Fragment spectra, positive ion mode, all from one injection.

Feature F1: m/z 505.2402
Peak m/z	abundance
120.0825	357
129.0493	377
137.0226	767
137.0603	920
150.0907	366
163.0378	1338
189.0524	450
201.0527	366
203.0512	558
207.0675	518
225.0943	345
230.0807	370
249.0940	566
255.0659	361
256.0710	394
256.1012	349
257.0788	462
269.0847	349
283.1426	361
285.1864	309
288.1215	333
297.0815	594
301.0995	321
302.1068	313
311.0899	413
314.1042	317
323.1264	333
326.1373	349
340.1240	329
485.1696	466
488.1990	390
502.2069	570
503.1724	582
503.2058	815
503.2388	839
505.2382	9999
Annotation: Not annotated. tR 3.8 min.

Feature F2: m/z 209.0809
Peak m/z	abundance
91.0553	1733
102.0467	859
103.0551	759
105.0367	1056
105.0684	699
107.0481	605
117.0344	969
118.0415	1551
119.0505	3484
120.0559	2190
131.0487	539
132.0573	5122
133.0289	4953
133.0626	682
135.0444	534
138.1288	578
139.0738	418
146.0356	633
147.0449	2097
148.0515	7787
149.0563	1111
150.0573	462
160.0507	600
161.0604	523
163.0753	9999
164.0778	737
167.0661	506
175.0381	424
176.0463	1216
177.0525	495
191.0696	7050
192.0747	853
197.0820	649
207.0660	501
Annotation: Neutral formula C11H12O4 ([M+H]+); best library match 3,4-Dimethoxycinnamic acid, SMILES COc1ccc(C=CC(=O)O)cc1OC. Regioisomers cannot be ruled out by MS2. Class: Phenylpropanoids and polyketides / Cinnamic acids and derivatives. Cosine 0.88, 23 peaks. tR 4.3 min.
Peaks:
- 103.0551 C8H7+
- 117.0344 C8H5O+ (loss of C3H8O3)
- 118.0415 C8H6O+•
- 131.0487 C9H7O+ (loss of C2H6O3)
- 132.0573 C9H8O+•
- 133.0289 C8H5O2+ (loss of C3H8O2)
- 135.0444 C8H7O2+ (loss of C3H6O2)
- 147.0449 C9H7O2+ coumaroyl acylium
- 148.0515 C9H8O2+•
- 163.0753 C10H11O2+ (loss of CH2O2)
- 176.0463 C10H8O3+•
- 191.0696 C11H11O3+ (loss of H2O)

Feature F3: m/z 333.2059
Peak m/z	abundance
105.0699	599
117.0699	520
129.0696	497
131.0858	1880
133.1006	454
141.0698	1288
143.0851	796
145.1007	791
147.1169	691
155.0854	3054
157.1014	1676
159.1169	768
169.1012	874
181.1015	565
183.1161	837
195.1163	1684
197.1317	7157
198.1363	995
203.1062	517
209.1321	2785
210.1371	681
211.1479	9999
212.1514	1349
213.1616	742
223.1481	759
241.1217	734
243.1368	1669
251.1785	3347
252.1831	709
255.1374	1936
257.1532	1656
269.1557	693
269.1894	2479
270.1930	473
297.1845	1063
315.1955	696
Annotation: Ion C20H29O4+, likely [M+H]+ of C20H28O4; structure open. tR 4.6 min.
Structure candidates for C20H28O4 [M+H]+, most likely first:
- 0.15 CC(C)(O)c1ccc2c(c1)C(O)CC1C(C)(C(=O)O)CCCC21C
- 0.07 CC(C)(O)c1ccc2c(c1)CCC1C(C)(C(=O)O)CCC(O)C21C
- 0.04 1beta,7beta-Dihydroxydehydroabietic acid, CC(C)c1ccc2c(c1)C(O)CC1C(C)(C(=O)O)CCC(O)C21C
- 0.74 none of these
Peaks:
- 105.0699 C8H9+
- 117.0699 C9H9+
- 129.0696 C10H9+
- 131.0858 C10H11+
- 133.1006 C10H13+
- 141.0698 C11H9+
- 143.0851 C11H11+
- 145.1007 C11H13+
- 147.1169 C11H15+
- 155.0854 C12H11+
- 157.1014 C12H13+
- 159.1169 C12H15+
- 169.1012 C13H13+
- 181.1015 C14H13+
- 183.1161 C14H15+
- 197.1317 C15H17+
- 203.1062 C13H15O2+
- 211.1479 C16H19+
- 223.1481 C17H19+
- 255.1374 C17H19O2+ (loss of C3H10O2)
- 257.1532 C17H21O2+ (loss of C3H8O2)
- 269.1894 C19H25O+ (loss of CH2O2 + H2O)
- 297.1845 C20H25O2+ (loss of 2 H2O)
- 315.1955 C20H27O3+ (loss of H2O)

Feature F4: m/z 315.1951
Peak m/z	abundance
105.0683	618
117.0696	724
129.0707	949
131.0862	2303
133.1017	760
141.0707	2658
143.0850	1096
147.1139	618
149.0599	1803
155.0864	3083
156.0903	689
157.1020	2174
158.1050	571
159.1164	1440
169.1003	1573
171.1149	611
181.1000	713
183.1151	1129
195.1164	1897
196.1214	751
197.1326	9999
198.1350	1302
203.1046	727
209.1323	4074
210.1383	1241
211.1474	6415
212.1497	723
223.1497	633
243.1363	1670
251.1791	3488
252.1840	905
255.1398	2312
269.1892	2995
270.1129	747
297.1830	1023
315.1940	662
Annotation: The ion is C20H27O3+. tR 4.6 min.
Peaks:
- 117.0696 C9H9+
- 129.0707 C10H9+
- 131.0862 C10H11+
- 133.1017 C10H13+
- 141.0707 C11H9+
- 143.0850 C11H11+
- 149.0599 C9H9O2+
- 155.0864 C12H11+
- 157.1020 C12H13+
- 159.1164 C12H15+
- 169.1003 C13H13+
- 195.1164 C15H15+
- 197.1326 C15H17+
- 209.1323 C16H17+
- 211.1474 C16H19+
- 251.1791 C19H23+ (loss of CH2O2 + H2O)
- 269.1892 C19H25O+ (loss of CH2O2)
- 315.1940 C20H27O3+ (precursor)

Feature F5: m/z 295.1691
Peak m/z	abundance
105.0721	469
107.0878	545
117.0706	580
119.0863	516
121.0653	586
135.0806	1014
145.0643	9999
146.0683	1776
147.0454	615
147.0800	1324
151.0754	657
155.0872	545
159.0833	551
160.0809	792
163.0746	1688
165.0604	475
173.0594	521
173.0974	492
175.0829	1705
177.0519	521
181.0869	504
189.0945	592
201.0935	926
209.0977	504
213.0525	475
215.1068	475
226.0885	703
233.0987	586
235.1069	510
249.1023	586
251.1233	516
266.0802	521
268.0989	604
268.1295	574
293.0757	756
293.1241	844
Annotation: The ion is C20H23O2+. tR 5.0 min.
Peaks:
- 117.0706 C9H9+
- 119.0863 C9H11+
- 121.0653 C8H9O+
- 135.0806 C9H11O+
- 145.0643 C10H9O+
- 147.0800 C10H11O+
- 151.0754 C9H11O2+
- 163.0746 C10H11O2+
- 173.0594 C11H9O2+
- 215.1068 C14H15O2+ (loss of C6H8)

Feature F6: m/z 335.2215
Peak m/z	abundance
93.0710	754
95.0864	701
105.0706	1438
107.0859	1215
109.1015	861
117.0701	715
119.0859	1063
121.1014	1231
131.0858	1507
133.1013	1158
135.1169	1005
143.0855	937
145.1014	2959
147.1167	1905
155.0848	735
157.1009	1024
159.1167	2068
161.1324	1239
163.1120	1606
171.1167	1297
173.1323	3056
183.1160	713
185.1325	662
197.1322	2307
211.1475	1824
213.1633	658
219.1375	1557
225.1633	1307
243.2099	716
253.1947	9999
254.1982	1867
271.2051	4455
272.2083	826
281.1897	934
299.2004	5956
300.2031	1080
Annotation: The ion is C20H31O4+. tR 5.1 min.
Peaks:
- 95.0864 C7H11+
- 105.0706 C8H9+
- 107.0859 C8H11+
- 109.1015 C8H13+
- 117.0701 C9H9+
- 119.0859 C9H11+
- 121.1014 C9H13+
- 131.0858 C10H11+
- 133.1013 C10H13+
- 135.1169 C10H15+
- 143.0855 C11H11+
- 145.1014 C11H13+
- 147.1167 C11H15+
- 155.0848 C12H11+
- 157.1009 C12H13+
- 159.1167 C12H15+
- 161.1324 C12H17+
- 163.1120 C11H15O+
- 171.1167 C13H15+
- 173.1323 C13H17+
- 183.1160 C14H15+
- 185.1325 C14H17+
- 213.1633 C16H21+
- 219.1375 C14H19O2+
- 225.1633 C17H21+
- 243.2099 C18H27+ (loss of C2H4O4)
- 253.1947 C19H25+ (loss of CH6O4)
- 271.2051 C19H27O+ (loss of CH2O2 + H2O)
- 281.1897 C20H25O+ (loss of 3 H2O)
- 299.2004 C20H27O2+ (loss of 2 H2O)

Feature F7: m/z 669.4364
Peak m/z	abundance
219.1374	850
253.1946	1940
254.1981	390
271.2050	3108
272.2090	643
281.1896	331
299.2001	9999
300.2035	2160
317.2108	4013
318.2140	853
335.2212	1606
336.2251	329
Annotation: The ion is C40H61O8+. tR 5.1 min.
Peaks:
- 219.1374 C14H19O2+
- 253.1946 C19H25+
- 271.2050 C19H27O+
- 299.2001 C20H27O2+
- 317.2108 C20H29O3+
- 335.2212 C20H31O4+

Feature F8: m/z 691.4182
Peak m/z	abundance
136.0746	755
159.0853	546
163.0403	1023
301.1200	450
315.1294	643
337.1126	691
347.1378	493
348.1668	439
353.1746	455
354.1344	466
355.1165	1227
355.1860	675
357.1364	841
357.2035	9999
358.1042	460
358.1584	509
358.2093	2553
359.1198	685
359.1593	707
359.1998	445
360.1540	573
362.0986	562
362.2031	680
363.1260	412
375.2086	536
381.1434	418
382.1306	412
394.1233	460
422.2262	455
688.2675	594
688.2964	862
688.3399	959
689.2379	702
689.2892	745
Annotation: The ion is C40H60NaO8+. This ion alone may not settle the call. tR 5.1 min.
Peaks:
- 301.1200 C19H18NaO2+
- 353.1746 C22H25O4+
- 357.2035 C20H30NaO4+

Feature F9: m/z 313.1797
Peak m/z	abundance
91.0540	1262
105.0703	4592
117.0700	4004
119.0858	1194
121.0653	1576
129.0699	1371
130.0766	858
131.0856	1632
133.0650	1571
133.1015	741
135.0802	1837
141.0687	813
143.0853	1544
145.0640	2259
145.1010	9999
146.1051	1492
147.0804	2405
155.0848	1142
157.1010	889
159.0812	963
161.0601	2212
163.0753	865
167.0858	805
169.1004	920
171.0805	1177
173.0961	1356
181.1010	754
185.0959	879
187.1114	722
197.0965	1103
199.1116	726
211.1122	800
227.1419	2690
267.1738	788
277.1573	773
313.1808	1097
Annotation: The ion is C20H25O3+. tR 5.5 min.
Structure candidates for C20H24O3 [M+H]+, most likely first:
- 0.27 C#CC1(O)CCC2C3CC(=O)C4=CC(=O)CCC4C3CCC21C
- 0.09 trenbolone acetate, CC(=O)OC1CCC2C3CCC4=CC(=O)CCC4=C3C=CC12C
- 0.07 C#CC1(O)CCC2C3CCC45CC(=O)CCC4(O5)C3=CCC21C
- 0.57 none of these
Peaks:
- 91.0540 C7H7+
- 105.0703 C8H9+
- 117.0700 C9H9+
- 119.0858 C9H11+
- 121.0653 C8H9O+
- 129.0699 C10H9+
- 131.0856 C10H11+
- 133.0650 C9H9O+
- 133.1015 C10H13+
- 135.0802 C9H11O+
- 143.0853 C11H11+
- 145.0640 C10H9O+
- 145.1010 C11H13+
- 147.0804 C10H11O+
- 155.0848 C12H11+
- 157.1010 C12H13+
- 159.0812 C11H11O+
- 161.0601 C10H9O2+
- 163.0753 C10H11O2+
- 167.0858 C13H11+
- 169.1004 C13H13+
- 171.0805 C12H11O+
- 173.0961 C12H13O+
- 181.1010 C14H13+
- 185.0959 C13H13O+
- 187.1114 C13H15O+
- 197.0965 C14H13O+
- 199.1116 C14H15O+
- 211.1122 C15H15O+
- 267.1738 C19H23O+ (loss of CH2O2)
- 313.1808 C20H25O3+ (precursor)

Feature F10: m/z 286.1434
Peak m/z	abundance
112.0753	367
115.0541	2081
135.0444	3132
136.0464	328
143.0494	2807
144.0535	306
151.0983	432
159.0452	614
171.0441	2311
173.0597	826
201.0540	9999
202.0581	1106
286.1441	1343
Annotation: Putatively Piperine (C17H19NO3, [M+H]+): O=C(C=CC=Cc1ccc2c(c1)OCO2)N1CCCCC1. Class: Alkaloids and derivatives. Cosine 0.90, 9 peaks. tR 6.1 min.
Peaks:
- 112.0753 C6H10NO+ from *C(=O)N1CCCCC1
- 115.0541 C9H7+
- 135.0444 C8H7O2+
- 143.0494 C10H7O+
- 171.0441 C11H7O2+
- 173.0597 C11H9O2+ from *C=CC=Cc1ccc2c(c1)OCO2
- 201.0540 C12H9O3+ from *C(=O)C=CC=Cc1ccc2c(c1)OCO2
- 286.1441 C17H20NO3+ (precursor)

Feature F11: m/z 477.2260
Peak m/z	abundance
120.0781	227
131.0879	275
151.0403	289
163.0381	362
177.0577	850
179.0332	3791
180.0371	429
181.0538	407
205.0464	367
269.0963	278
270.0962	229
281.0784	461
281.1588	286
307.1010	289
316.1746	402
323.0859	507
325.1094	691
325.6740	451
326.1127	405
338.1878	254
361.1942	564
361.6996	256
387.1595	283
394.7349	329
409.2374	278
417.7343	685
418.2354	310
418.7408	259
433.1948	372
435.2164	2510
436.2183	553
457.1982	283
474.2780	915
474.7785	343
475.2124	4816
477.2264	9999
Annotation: Not annotated. tR 6.5 min.

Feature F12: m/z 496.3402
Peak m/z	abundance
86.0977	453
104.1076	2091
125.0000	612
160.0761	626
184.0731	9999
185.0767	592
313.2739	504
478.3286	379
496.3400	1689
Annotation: Level 3: LPC 16:0 | C24H50NO7P | [M+H]+. tR 7.0 min.
Peaks:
- 104.1076 C5H14NO+
- 125.0000 C2H6O4P+
- 160.0761 C10H10NO+
- 184.0731 C5H15NO4P+
- 313.2739 C19H37O3+
- 496.3400 C24H51NO7P+ (precursor)

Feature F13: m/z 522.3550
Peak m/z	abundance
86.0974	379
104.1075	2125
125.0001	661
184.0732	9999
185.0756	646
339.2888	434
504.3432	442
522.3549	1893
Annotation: Lipid: LPC 18:1 (C26H52NO7P, [M+H]+). tR 7.2 min.
Peaks:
- 104.1075 C5H14NO+
- 125.0001 C2H6O4P+
- 184.0732 C5H15NO4P+
- 339.2888 C21H39O3+
- 504.3432 C26H51NO6P+ (loss of H2O)
- 522.3549 C26H53NO7P+ (precursor)

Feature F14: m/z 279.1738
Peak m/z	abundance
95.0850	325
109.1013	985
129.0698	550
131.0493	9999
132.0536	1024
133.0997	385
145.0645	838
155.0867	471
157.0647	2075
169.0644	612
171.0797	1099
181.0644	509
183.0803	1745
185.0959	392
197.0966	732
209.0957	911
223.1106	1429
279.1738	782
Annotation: The ion is C20H23O+. tR 7.2 min.
Structure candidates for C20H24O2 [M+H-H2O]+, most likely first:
- 0.14 C#Cc1cc2c(cc1O)CCC1C2CCC2(C)C(O)CCC12
- 0.86 none of these
Peaks:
- 109.1013 C8H13+
- 129.0698 C10H9+
- 131.0493 C9H7O+
- 145.0645 C10H9O+
- 157.0647 C11H9O+
- 169.0644 C12H9O+
- 171.0797 C12H11O+
- 181.0644 C13H9O+ (loss of C7H14)
- 183.0803 C13H11O+ (loss of C7H12)
- 197.0966 C14H13O+ (loss of C6H10)
- 209.0957 C15H13O+ (loss of C5H10)
- 279.1738 C20H23O+ (precursor)

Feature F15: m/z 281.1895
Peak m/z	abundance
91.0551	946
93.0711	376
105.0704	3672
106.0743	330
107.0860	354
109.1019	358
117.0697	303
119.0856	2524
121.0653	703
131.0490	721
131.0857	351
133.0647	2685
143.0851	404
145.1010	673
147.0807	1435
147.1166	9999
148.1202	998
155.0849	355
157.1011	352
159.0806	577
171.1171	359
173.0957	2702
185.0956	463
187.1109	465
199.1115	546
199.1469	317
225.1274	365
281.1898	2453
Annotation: The ion is C20H25O+. tR 7.3 min.
Peaks:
- 91.0551 C7H7+
- 105.0704 C8H9+
- 119.0856 C9H11+
- 121.0653 C8H9O+
- 131.0490 C9H7O+
- 133.0647 C9H9O+
- 143.0851 C11H11+
- 145.1010 C11H13+
- 147.0807 C10H11O+
- 147.1166 C11H15+
- 159.0806 C11H11O+
- 173.0957 C12H13O+
- 185.0956 C13H13O+ (loss of C7H12)
- 187.1109 C13H15O+ (loss of C7H10)
- 199.1115 C14H15O+ (loss of C6H10)
- 281.1898 C20H25O+ (precursor)

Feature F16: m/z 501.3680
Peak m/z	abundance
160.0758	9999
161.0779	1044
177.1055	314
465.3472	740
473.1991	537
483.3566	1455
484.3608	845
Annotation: Ion C30H49N2O4+, likely [M+H]+ of C30H48N2O4; structure open. Likely class: Indoles and derivatives. tR 7.6 min.
Structure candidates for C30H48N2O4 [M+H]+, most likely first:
- 0.18 O=C(O)CCCCCCCCCCCCCCCCCCC(=O)NCCc1c[nH]c2ccc(O)cc12 (in silico)
- 0.82 none of these
Peaks:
- 160.0758 C10H10NO+
- 465.3472 C30H45N2O2+ (loss of 2 H2O)
- 483.3566 C30H47N2O3+ (loss of H2O)

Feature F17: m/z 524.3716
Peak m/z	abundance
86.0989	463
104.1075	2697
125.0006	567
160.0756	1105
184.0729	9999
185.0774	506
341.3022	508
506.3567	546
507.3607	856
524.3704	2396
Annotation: [M+H]+ of LPC 18:0, C26H54NO7P (rule-based lipid annotation). tR 7.7 min.
Peaks:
- 104.1075 C5H14NO+
- 125.0006 C2H6O4P+
- 160.0756 C10H10NO+
- 184.0729 C5H15NO4P+
- 524.3704 C26H55NO7P+ (precursor)

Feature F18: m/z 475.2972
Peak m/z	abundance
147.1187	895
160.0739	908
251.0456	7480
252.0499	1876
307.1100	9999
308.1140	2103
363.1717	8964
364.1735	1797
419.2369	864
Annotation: Ion C28H44O4P+, likely [M+H]+ of C28H43O4P; structure open. Likely class: Organic phosphoric acids and derivatives. tR 8.4 min.
Structure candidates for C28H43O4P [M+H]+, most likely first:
- 0.30 bis(2,4-ditert-butylphenyl) hydrogen phosphate, CC(C)(C)c1ccc(OP(=O)(O)Oc2ccc(C(C)(C)C)cc2C(C)(C)C)c(C(C)(C)C)c1
- 0.07 bis(2,6-ditert-butylphenyl) hydrogen phosphate, CC(C)(C)c1cccc(C(C)(C)C)c1OP(=O)(O)Oc1c(C(C)(C)C)cccc1C(C)(C)C
- 0.04 CC(C)(C)CC(C)(C)c1ccc(OP(=O)(O)Oc2ccc(C(C)(C)CC(C)(C)C)cc2)cc1
- 0.03 bis(3,5-ditert-butylphenyl) hydrogen phosphate, CC(C)(C)c1cc(OP(=O)(O)Oc2cc(C(C)(C)C)cc(C(C)(C)C)c2)cc(C(C)(C)C)c1
- 0.56 none of these
Peaks:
- 307.1100 C16H20O4P+
- 363.1717 C20H28O4P+

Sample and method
Source given for the study: food metagenome
MS platform: maXis
Sample metadata: extract: ethanol; method: dilution 1x; material: AA Kenyan coffee beans raw
Study: GFOP - Food - Plate16 fruit/veg
